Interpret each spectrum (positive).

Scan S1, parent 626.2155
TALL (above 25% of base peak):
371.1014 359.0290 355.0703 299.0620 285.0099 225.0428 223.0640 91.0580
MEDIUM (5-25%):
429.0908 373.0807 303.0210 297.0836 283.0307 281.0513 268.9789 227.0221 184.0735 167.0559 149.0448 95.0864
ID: Unassigned. RT 633 s.

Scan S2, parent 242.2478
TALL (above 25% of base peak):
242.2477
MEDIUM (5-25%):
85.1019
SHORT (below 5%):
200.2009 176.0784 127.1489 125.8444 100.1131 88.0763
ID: Ion formula C15H32NO+; adduct and structure open. (p = 0.97). RT 641 s.
Fragment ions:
- 242.2477 precursor
- 200.2009 C12H26NO+ (C3H6 lost)
- 127.1489 C9H19+
- 100.1131 C6H14N+
- 88.0763 C4H10NO+
- 85.1019 C6H13+

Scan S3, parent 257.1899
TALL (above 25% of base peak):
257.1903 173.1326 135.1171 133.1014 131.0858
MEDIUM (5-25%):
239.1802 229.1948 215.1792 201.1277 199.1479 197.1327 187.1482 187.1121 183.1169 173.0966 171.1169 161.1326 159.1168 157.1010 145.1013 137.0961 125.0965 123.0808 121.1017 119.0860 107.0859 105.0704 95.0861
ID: Ion formula C18H25O+; adduct and structure open. (p = 1.00). RT 640 s.
Fragment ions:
- 257.1903 precursor
- 239.1802 C18H23+ (H2O lost)
- 201.1277 C14H17O+ (C4H8 lost)
- 199.1479 C15H19+ (C3H6O lost)
- 197.1327 C15H17+ (C3H8O lost)
- 187.1482 C14H19+ (C4H6O lost)
- 187.1121 C13H15O+ (C5H10 lost)
- 183.1169 C14H15+ (C4H10O lost)
- 173.1326 C13H17+ (C5H8O lost)
- 171.1169 C13H15+ (C5H10O lost)
- 161.1326 C12H17+ (C6H8O lost)
- 159.1168 C12H15+ (C6H10O lost)
- 137.0961 C9H13O+
- 135.1171 C10H15+
- 133.1014 C10H13+
- 131.0858 C10H11+
- 125.0965 C8H13O+
- 123.0808 C8H11O+
- 121.1017 C9H13+
- 119.0860 C9H11+
- 107.0859 C8H11+
- 105.0704 C8H9+
- 95.0861 C7H11+

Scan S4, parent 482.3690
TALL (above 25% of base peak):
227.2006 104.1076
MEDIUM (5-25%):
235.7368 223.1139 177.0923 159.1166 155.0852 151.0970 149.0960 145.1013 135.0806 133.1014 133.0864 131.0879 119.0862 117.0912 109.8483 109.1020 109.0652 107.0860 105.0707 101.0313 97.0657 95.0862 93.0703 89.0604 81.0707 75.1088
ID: Ion formula C24H52NO8+; adduct and structure open. (p = 0.97). RT 637 s.
Fragment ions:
- 227.2006 C14H27O2+
- 177.0923 C11H13O2+
- 159.1166 C12H15+
- 155.0852 C12H11+
- 151.0970 C6H15O4+
- 149.0960 C10H13O+
- 135.0806 C9H11O+
- 133.1014 C10H13+
- 133.0864 C6H13O3+
- 119.0862 C9H11+
- 117.0912 C6H13O2+
- 109.1020 C8H13+
- 109.0652 C7H9O+
- 107.0860 C8H11+
- 105.0707 C8H9+
- 97.0657 C6H9O+
- 95.0862 C7H11+
- 93.0703 C7H9+
- 89.0604 C4H9O2+
- 81.0707 C6H9+

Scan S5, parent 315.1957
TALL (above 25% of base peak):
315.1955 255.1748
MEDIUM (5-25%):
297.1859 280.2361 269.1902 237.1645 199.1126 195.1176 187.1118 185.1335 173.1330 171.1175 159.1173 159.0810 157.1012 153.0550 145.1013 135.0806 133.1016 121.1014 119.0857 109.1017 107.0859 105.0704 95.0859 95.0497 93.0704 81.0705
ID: Ion formula C20H27O3+; adduct and structure open. (p = 1.00). RT 636 s.
Fragment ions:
- 315.1955 precursor
- 297.1859 C20H25O2+ (H2O lost)
- 269.1902 C19H25O+ (CH2O2 lost)
- 255.1748 C18H23O+ (C2H4O2 lost)
- 237.1645 C18H21+ (C2H6O3 lost)
- 199.1126 C14H15O+
- 195.1176 C15H15+
- 187.1118 C13H15O+
- 185.1335 C14H17+
- 173.1330 C13H17+
- 171.1175 C13H15+
- 159.1173 C12H15+
- 159.0810 C11H11O+
- 153.0550 C8H9O3+
- 135.0806 C9H11O+
- 133.1016 C10H13+
- 121.1014 C9H13+
- 119.0857 C9H11+
- 109.1017 C8H13+
- 107.0859 C8H11+
- 105.0704 C8H9+
- 95.0859 C7H11+
- 95.0497 C6H7O+
- 93.0704 C7H9+
- 81.0705 C6H9+

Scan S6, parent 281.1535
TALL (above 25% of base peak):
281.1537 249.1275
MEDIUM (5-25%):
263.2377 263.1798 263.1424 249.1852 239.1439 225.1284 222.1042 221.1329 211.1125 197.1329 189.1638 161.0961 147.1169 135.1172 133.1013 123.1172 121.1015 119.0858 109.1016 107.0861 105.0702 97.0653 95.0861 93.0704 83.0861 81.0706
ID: Ion formula C19H21O2+; adduct and structure open. (p = 0.99). RT 642 s.
Fragment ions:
- 281.1537 precursor
- 249.1275 C18H17O+ (CH4O lost)
- 239.1439 C17H19O+ (C2H2O lost)
- 225.1284 C16H17O+ (C3H4O lost)
- 222.1042 C16H14O+•
- 221.1329 C17H17+ (C2H4O2 lost)
- 211.1125 C15H15O+ (C4H6O lost)
- 197.1329 C15H17+ (C4H4O2 lost)
- 161.0961 C11H13O+
- 147.1169 C11H15+
- 135.1172 C10H15+
- 133.1013 C10H13+
- 123.1172 C9H15+
- 121.1015 C9H13+
- 119.0858 C9H11+
- 109.1016 C8H13+
- 107.0861 C8H11+
- 105.0702 C8H9+
- 97.0653 C6H9O+
- 95.0861 C7H11+
- 93.0704 C7H9+
- 83.0861 C6H11+
- 81.0706 C6H9+

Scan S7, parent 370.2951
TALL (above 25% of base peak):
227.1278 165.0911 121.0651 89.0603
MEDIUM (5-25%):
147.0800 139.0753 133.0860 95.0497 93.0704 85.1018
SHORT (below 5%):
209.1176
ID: Ion C21H40NO4+, likely [M+NH4]+ of C21H36O4; structure open. Class: Phenol ethers. (p = 0.99). RT 643 s.
Fragment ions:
- 227.1278 C12H19O4+
- 165.0911 C10H13O2+
- 147.0800 C10H11O+
- 139.0753 C8H11O2+
- 121.0651 C8H9O+
- 95.0497 C6H7O+
- 93.0704 C7H9+
- 85.1018 C6H13+
Chance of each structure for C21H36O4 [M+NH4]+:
- CCCCCCC(C)(C)c1ccc(OCCOCCOCCO)cc1, p=0.29
- not listed, p=0.71

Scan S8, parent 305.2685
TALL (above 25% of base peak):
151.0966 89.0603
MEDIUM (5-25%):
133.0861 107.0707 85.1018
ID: Ion formula C17H37O4+; adduct and structure open. Class: Organooxygen compounds. (p = 1.00). RT 638 s.
Fragment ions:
- 151.0966 C6H15O4+
- 107.0707 C4H11O3+
- 85.1018 C6H13+

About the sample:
Source given for the study: environmental samples
MS platform: Q Exactive
Preparation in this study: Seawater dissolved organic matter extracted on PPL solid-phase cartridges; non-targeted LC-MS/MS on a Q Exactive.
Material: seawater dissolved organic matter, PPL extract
Extract: PPL solid-phase extraction
Setting: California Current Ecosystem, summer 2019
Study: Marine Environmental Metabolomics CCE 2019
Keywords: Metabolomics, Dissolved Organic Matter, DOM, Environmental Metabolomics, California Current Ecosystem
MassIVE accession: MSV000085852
